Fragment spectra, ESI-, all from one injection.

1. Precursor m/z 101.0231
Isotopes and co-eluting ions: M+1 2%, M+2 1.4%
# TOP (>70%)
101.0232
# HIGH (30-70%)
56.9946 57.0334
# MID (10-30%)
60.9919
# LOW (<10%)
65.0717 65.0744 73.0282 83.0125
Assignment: The ion is C4H5O3-. RT 1.9 min. CE 35.
Fragment ions: 57.0334: C3H5O- (CO2 lost) | 60.9919: CHO3- (C3H4 lost) | 73.0282: C3H5O2- (CO lost) | 83.0125: C4H3O2- (H2O lost) | 101.0232: C4H5O3- (precursor)

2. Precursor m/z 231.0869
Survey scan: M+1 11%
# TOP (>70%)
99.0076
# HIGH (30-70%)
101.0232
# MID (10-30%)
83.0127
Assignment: The ion is C10H15O6-. RT 1.9 min. CE 35.
Fragment ions: 83.0127: C4H3O2- | 99.0076: C4H3O3- | 101.0232: C4H5O3-

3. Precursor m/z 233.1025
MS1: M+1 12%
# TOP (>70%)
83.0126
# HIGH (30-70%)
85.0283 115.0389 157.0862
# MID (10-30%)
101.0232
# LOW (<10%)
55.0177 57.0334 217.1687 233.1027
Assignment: The ion is C10H17O6-. RT 1.9 min. CE 35.
Fragment ions: 57.0334: C3H5O- | 83.0126: C4H3O2- | 85.0283: C4H5O2- | 101.0232: C4H5O3- | 115.0389: C5H7O3- | 157.0862: C8H13O3- (C2H4O3 lost) | 233.1027: C10H17O6- (precursor)

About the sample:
Mass spectrometer: Q Exactive
Method: HILIC negative mode DDA
Material: standard mix of compounds in water
Run type: standard
Sample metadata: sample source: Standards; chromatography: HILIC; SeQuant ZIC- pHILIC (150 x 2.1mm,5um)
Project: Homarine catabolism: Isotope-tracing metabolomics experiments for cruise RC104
